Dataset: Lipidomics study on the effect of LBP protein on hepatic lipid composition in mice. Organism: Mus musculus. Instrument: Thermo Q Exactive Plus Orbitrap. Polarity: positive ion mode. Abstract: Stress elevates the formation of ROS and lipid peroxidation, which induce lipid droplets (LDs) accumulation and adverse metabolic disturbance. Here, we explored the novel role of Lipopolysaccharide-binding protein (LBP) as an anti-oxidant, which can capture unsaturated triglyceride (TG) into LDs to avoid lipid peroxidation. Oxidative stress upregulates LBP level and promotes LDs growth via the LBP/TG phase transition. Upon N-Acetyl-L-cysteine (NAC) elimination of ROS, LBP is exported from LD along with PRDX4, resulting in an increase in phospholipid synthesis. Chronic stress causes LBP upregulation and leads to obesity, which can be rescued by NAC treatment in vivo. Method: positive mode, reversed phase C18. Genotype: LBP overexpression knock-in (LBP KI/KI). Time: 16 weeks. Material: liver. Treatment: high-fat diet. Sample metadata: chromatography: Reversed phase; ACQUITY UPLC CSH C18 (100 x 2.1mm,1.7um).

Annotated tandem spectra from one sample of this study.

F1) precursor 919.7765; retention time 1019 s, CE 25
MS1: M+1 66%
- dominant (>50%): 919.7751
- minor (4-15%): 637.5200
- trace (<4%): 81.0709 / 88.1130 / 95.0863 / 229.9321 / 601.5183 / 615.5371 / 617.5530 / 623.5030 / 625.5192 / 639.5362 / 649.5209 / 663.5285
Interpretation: Best ion formula, uncertain: C58H104NaO6+.
Assigned peaks: 919.7751: precursor; 649.5209: C41H70NaO4+; 639.5362: C40H72NaO4+; 637.5200: C40H70NaO4+; 615.5371: C38H72NaO4+; 95.0863: C7H11+; 81.0709: C6H9+

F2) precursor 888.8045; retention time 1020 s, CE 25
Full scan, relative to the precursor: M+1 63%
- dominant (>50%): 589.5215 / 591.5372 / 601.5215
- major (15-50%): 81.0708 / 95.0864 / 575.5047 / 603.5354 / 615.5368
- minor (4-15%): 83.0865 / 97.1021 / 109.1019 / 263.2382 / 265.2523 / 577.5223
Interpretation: Level 3: TG 53:3 | C56H102O6 | [M+NH4]+.
Assigned peaks: 577.5223: C37H69O4+; 263.2382: C18H31O+; 109.1019: C8H13+; 97.1021: C7H13+; 95.0864: C7H11+; 83.0865: C6H11+; 81.0708: C6H9+

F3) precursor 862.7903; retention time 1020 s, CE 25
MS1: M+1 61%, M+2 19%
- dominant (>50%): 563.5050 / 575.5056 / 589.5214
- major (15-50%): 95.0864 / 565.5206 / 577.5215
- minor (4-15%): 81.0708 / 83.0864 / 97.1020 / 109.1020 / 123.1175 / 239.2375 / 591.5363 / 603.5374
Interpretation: Lipid: TG 51:2 (C54H100O6, [M+NH4]+).
Assigned peaks: 603.5374: C39H71O4+; 577.5215: C37H69O4+; 123.1175: C9H15+; 109.1020: C8H13+; 97.1020: C7H13+; 95.0864: C7H11+; 83.0864: C6H11+; 81.0708: C6H9+

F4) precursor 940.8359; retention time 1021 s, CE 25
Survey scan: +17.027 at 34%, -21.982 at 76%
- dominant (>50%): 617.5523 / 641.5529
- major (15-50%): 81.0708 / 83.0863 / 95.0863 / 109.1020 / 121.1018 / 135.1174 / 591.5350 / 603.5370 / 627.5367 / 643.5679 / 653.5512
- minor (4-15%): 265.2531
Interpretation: [M+NH4]+ of TG 57:5, C60H106O6 (rule-based lipid annotation). Only the total of carbons and double bonds is known.
Assigned peaks: 135.1174: C10H15+; 121.1018: C9H13+; 109.1020: C8H13+; 95.0863: C7H11+; 83.0863: C6H11+; 81.0708: C6H9+

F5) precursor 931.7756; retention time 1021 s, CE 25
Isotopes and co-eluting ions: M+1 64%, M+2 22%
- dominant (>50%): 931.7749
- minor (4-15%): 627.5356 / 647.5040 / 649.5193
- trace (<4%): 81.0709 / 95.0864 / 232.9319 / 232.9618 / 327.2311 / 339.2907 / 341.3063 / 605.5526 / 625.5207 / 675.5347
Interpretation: C59H104NaO6+; most likely C59H104O6 as [M+Na]+. No structure assigned. Class: Glycerolipids. Confidence 0.98.
Assigned peaks: 931.7749: precursor; 647.5040: C41H68NaO4+; 627.5356: C39H72NaO4+; 625.5207: C39H70NaO4+; 605.5526: C37H74NaO4+; 339.2907: C19H40NaO3+; 327.2311: C20H32NaO2+; 95.0864: C7H11+; 81.0709: C6H9+

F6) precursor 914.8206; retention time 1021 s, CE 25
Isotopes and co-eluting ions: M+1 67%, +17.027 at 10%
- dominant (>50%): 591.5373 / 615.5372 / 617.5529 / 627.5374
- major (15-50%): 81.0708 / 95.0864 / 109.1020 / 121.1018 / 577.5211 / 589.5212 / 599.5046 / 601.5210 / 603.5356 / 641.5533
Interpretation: Level 3: TG 55:4 | C58H104O6 | [M+NH4]+.
Assigned peaks: 641.5533: C42H73O4+; 627.5374: C41H71O4+; 591.5373: C38H71O4+; 121.1018: C9H13+; 109.1020: C8H13+; 95.0864: C7H11+; 81.0708: C6H9+

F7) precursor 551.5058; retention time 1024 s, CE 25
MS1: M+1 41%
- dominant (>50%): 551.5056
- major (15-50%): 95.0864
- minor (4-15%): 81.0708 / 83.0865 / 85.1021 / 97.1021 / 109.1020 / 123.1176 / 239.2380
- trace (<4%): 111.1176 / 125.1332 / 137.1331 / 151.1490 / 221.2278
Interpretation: The ion is C35H67O4+. Class: Glycerolipids. Confidence 1.00.
Assigned peaks: 551.5056: precursor; 239.2380: C16H31O+; 221.2278: C16H29+; 151.1490: C11H19+; 137.1331: C10H17+; 125.1332: C9H17+; 123.1176: C9H15+; 111.1176: C8H15+; 109.1020: C8H13+; 97.1021: C7H13+; 95.0864: C7H11+; 85.1021: C6H13+; 83.0865: C6H11+; 81.0708: C6H9+

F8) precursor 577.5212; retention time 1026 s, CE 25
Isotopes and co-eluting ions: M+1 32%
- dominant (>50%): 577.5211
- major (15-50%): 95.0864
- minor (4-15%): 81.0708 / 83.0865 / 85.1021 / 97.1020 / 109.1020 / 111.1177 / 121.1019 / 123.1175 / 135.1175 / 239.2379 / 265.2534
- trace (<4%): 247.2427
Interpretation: The ion is C37H69O4+. Class: Glycerolipids. Confidence 1.00.
Assigned peaks: 577.5211: precursor; 135.1175: C10H15+; 123.1175: C9H15+; 121.1019: C9H13+; 111.1177: C8H15+; 109.1020: C8H13+; 97.1020: C7H13+; 95.0864: C7H11+; 85.1021: C6H13+; 83.0865: C6H11+; 81.0708: C6H9+

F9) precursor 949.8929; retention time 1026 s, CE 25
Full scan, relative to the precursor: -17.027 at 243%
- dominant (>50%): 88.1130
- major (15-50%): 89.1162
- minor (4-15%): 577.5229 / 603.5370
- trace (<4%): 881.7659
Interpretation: The ion is C59H117N2O6+. This ion alone may not settle the call. Confidence 0.91.
Assigned peaks: 603.5370: C34H71N2O6+; 577.5229: C37H69O4+; 88.1130: C5H14N+

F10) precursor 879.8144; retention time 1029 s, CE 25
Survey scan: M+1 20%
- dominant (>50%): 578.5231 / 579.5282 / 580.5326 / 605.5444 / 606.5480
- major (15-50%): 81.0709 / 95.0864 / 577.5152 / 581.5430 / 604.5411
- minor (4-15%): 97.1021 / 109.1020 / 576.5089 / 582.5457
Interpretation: The ion is C54H107N2O6+. This ion alone may not settle the call. Confidence 0.92.
Assigned peaks: 605.5444: C38H71NO4+•; 580.5326: C36H70NO4+; 109.1020: C8H13+; 97.1021: C7H13+; 95.0864: C7H11+; 81.0709: C6H9+

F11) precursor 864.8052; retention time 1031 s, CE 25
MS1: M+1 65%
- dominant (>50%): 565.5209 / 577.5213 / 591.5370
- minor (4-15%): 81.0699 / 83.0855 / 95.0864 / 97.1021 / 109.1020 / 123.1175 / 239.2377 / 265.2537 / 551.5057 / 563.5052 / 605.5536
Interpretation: Lipid: TG 51:1 (C54H102O6, [M+NH4]+).
Assigned peaks: 605.5536: C39H73O4+; 551.5057: C35H67O4+; 265.2537: C18H33O+; 123.1175: C9H15+; 109.1020: C8H13+; 97.1021: C7H13+; 95.0864: C7H11+; 83.0855: C6H11+; 81.0699: C6H9+

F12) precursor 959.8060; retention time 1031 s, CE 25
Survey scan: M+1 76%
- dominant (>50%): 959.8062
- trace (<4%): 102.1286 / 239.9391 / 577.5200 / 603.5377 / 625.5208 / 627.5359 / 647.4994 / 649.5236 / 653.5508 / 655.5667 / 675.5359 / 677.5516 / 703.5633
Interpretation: Best ion formula, uncertain: C61H108NaO6+.
Assigned peaks: 959.8062: precursor; 677.5516: C43H74NaO4+; 675.5359: C43H72NaO4+; 655.5667: C41H76NaO4+; 653.5508: C41H74NaO4+; 627.5359: C39H72NaO4+; 625.5208: C39H70NaO4+; 577.5200: C35H70NaO4+

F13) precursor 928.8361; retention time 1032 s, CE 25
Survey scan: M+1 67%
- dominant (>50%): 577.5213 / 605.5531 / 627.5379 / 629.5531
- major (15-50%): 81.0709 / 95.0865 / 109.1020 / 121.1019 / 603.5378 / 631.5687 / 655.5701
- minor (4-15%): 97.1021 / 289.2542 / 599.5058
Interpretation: [M+NH4]+ of TG 56:4, C59H106O6 (rule-based lipid annotation).
Assigned peaks: 655.5701: C43H75O4+; 631.5687: C41H75O4+; 629.5531: C41H73O4+; 627.5379: C41H71O4+; 605.5531: C39H73O4+; 603.5378: C39H71O4+; 289.2542: C20H33O+; 121.1019: C9H13+; 109.1020: C8H13+; 97.1021: C7H13+; 95.0865: C7H11+; 81.0709: C6H9+

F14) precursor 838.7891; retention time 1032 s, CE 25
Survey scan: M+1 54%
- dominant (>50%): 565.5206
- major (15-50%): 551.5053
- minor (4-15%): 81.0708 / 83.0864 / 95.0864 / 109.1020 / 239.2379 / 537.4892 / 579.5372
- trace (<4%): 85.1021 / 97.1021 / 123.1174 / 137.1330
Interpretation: [M+NH4]+ of TG 49:0, C52H100O6 (rule-based lipid annotation).
Assigned peaks: 579.5372: C37H71O4+; 109.1020: C8H13+; 95.0864: C7H11+; 83.0864: C6H11+; 81.0708: C6H9+

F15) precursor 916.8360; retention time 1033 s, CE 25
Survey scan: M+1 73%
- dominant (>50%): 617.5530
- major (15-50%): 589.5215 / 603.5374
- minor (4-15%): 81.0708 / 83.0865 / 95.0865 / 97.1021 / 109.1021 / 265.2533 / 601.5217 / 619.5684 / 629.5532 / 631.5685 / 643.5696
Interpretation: Level 3: TG 55:3 | C58H106O6 | [M+NH4]+.
Assigned peaks: 643.5696: C42H75O4+; 629.5532: C41H73O4+; 617.5530: C40H73O4+; 603.5374: C39H71O4+; 601.5217: C39H69O4+; 109.1021: C8H13+; 97.1021: C7H13+; 95.0865: C7H11+; 83.0865: C6H11+; 81.0708: C6H9+

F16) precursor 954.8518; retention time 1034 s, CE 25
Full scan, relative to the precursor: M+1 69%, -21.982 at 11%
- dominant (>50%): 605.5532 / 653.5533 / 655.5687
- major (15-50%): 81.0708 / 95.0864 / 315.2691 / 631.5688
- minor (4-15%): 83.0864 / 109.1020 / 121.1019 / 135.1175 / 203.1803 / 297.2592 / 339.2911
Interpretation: triacylglycerol; TG 58:5; C61H108O6; [M+NH4]+.
Assigned peaks: 653.5533: C43H73O4+; 631.5688: C41H75O4+; 605.5532: C39H73O4+; 339.2911: C21H39O3+; 297.2592: C22H33+; 203.1803: C15H23+; 135.1175: C10H15+; 121.1019: C9H13+; 109.1020: C8H13+; 95.0864: C7H11+; 83.0864: C6H11+; 81.0708: C6H9+

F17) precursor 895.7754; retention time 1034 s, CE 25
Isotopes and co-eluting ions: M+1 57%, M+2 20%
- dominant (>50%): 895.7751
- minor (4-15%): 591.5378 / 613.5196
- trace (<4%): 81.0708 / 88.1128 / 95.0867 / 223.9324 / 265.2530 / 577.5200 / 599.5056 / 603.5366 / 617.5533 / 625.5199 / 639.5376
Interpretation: C56H104NaO6+; most likely C56H104O6 as [M+Na]+. No structure assigned. Class: Glycerolipids. Confidence 0.97.
Assigned peaks: 895.7751: precursor; 639.5376: C40H72NaO4+; 625.5199: C39H70NaO4+; 613.5196: C38H70NaO4+; 603.5366: C37H72NaO4+; 599.5056: C37H68NaO4+; 577.5200: C35H70NaO4+; 265.2530: C16H34NaO+; 95.0867: C7H11+; 81.0708: C6H9+

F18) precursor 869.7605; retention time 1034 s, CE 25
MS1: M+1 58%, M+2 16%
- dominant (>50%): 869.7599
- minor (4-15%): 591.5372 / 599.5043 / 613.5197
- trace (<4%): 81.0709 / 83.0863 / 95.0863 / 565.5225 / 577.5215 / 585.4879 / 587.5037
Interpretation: C54H102NaO6+; most likely C54H102O6 as [M+Na]+. No structure assigned. Class: Glycerolipids. Confidence 0.98.
Assigned peaks: 869.7599: precursor; 613.5197: C38H70NaO4+; 599.5043: C37H68NaO4+; 591.5372: C36H72NaO4+; 587.5037: C36H68NaO4+; 585.4879: C36H66NaO4+; 95.0863: C7H11+; 83.0863: C6H11+; 81.0709: C6H9+

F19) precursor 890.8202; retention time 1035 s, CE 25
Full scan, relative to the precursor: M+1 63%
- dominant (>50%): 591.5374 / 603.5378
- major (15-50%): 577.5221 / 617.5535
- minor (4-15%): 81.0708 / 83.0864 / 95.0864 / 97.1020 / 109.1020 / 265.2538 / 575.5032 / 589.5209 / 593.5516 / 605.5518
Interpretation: [M+NH4]+ of TG 53:2, C56H104O6 (rule-based lipid annotation).
Assigned peaks: 617.5535: C40H73O4+; 603.5378: C39H71O4+; 591.5374: C38H71O4+; 577.5221: C37H69O4+; 265.2538: C18H33O+; 109.1020: C8H13+; 97.1020: C7H13+; 95.0864: C7H11+; 83.0864: C6H11+; 81.0708: C6H9+

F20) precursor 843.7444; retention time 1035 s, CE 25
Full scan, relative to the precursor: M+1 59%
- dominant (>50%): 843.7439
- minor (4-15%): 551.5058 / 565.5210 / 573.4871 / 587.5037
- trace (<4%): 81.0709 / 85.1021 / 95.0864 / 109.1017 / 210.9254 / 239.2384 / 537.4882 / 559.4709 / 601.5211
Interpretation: C52H100NaO6+; most likely C52H100O6 as [M+Na]+. No structure assigned. Class: Glycerolipids. Confidence 0.98.
Assigned peaks: 843.7439: precursor; 601.5211: C37H70NaO4+; 587.5037: C36H68NaO4+; 565.5210: C34H70NaO4+; 537.4882: C32H66NaO4+; 239.2384: C16H31O+; 109.1017: C8H13+; 95.0864: C7H11+; 85.1021: C6H13+; 81.0709: C6H9+

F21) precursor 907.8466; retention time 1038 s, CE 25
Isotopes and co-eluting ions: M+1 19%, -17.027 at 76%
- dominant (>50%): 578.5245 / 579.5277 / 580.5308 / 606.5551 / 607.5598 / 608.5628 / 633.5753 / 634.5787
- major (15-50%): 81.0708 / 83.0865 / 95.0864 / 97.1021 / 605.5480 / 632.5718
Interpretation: The ion is C56H111N2O6+. This ion alone may not settle the call. Confidence 0.97.
Assigned peaks: 633.5753: C40H75NO4+•; 97.1021: C7H13+; 95.0864: C7H11+; 83.0865: C6H11+; 81.0708: C6H9+

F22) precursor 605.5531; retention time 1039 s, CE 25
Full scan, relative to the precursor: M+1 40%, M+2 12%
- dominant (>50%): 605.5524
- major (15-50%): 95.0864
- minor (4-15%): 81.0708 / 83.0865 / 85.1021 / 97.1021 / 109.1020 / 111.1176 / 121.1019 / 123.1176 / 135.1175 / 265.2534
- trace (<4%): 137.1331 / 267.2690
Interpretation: The ion is C39H73O4+. Class: Glycerolipids. Confidence 1.00.
Assigned peaks: 605.5524: precursor; 137.1331: C10H17+; 135.1175: C10H15+; 123.1176: C9H15+; 121.1019: C9H13+; 111.1176: C8H15+; 109.1020: C8H13+; 97.1021: C7H13+; 95.0864: C7H11+; 85.1021: C6H13+; 83.0865: C6H11+; 81.0708: C6H9+

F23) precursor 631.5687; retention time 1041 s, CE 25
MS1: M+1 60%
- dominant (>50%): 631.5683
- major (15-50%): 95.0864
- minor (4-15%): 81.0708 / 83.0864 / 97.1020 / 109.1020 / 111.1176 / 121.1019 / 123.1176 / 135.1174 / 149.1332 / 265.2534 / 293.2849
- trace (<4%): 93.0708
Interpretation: The ion is C41H75O4+. Class: Glycerolipids. Confidence 0.95.
Assigned peaks: 631.5683: precursor; 149.1332: C11H17+; 135.1174: C10H15+; 123.1176: C9H15+; 121.1019: C9H13+; 111.1176: C8H15+; 109.1020: C8H13+; 97.1020: C7H13+; 95.0864: C7H11+; 93.0708: C7H9+; 83.0864: C6H11+; 81.0708: C6H9+

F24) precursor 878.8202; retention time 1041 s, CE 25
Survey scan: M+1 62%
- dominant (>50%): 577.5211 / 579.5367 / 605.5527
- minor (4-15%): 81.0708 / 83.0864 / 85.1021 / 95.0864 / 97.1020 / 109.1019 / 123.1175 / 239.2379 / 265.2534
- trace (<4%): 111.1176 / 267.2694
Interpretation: triacylglycerol; TG 52:1; C55H104O6; [M+NH4]+. Sum composition; the individual chains are not resolved.
Assigned peaks: 123.1175: C9H15+; 109.1019: C8H13+; 97.1020: C7H13+; 95.0864: C7H11+; 85.1021: C6H13+; 83.0864: C6H11+; 81.0708: C6H9+

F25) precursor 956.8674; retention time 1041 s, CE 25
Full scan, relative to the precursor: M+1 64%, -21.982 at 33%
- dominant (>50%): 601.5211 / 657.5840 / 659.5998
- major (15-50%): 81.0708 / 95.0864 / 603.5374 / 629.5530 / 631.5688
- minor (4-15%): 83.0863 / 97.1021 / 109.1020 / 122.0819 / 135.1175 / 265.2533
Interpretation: triacylglycerol; TG 58:4; C61H110O6; [M+NH4]+.
Assigned peaks: 631.5688: C41H75O4+; 603.5374: C39H71O4+; 135.1175: C10H15+; 122.0819: C4H12NO3+; 109.1020: C8H13+; 97.1021: C7H13+; 95.0864: C7H11+; 83.0863: C6H11+; 81.0708: C6H9+

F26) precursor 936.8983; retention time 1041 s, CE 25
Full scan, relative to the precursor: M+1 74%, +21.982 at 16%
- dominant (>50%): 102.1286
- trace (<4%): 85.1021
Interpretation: The ion is C59H118NO6+. Class: Glycerolipids. Confidence 0.99.

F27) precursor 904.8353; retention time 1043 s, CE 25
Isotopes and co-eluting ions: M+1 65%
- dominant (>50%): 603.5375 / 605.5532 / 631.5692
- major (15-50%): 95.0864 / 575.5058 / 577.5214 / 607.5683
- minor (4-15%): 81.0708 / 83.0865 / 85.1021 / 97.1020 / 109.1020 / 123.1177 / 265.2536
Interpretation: Lipid: TG 54:2 (C57H106O6, [M+NH4]+).
Assigned peaks: 631.5692: C41H75O4+; 605.5532: C39H73O4+; 603.5375: C39H71O4+; 123.1177: C9H15+; 109.1020: C8H13+; 97.1020: C7H13+; 95.0864: C7H11+; 85.1021: C6H13+; 83.0865: C6H11+; 81.0708: C6H9+

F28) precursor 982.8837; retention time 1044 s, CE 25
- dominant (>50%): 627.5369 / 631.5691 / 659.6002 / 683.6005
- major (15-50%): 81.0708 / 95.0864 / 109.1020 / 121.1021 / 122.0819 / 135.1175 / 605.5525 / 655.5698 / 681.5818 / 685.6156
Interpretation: The ion is C63H116NO6+. Class: Glycerolipids. Confidence 0.99.
Assigned peaks: 683.6005: C45H79O4+; 659.6002: C43H79O4+; 655.5698: C43H75O4+; 631.5691: C41H75O4+; 135.1175: C10H15+; 121.1021: C9H13+; 109.1020: C8H13+; 95.0864: C7H11+; 81.0708: C6H9+

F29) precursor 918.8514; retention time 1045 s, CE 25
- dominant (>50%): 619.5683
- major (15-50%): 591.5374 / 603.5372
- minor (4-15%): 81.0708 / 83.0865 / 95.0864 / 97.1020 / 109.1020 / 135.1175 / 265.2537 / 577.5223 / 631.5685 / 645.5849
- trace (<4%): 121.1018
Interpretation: Level 3: TG 55:2 | C58H108O6 | [M+NH4]+.
Assigned peaks: 645.5849: C42H77O4+; 591.5374: C38H71O4+; 577.5223: C37H69O4+; 135.1175: C10H15+; 109.1020: C8H13+; 97.1020: C7H13+; 95.0864: C7H11+; 83.0865: C6H11+; 81.0708: C6H9+

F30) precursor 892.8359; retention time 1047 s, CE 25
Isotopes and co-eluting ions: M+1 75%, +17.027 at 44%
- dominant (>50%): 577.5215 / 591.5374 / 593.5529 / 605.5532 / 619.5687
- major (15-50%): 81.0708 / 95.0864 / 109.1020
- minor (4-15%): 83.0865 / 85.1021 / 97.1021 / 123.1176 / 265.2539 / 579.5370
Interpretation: triacylglycerol; TG 53:1; C56H106O6; [M+NH4]+.
Assigned peaks: 619.5687: C40H75O4+; 605.5532: C39H73O4+; 593.5529: C38H73O4+; 591.5374: C38H71O4+; 577.5215: C37H69O4+; 265.2539: C18H33O+; 123.1176: C9H15+; 109.1020: C8H13+; 97.1021: C7H13+; 95.0864: C7H11+; 85.1021: C6H13+; 83.0865: C6H11+; 81.0708: C6H9+
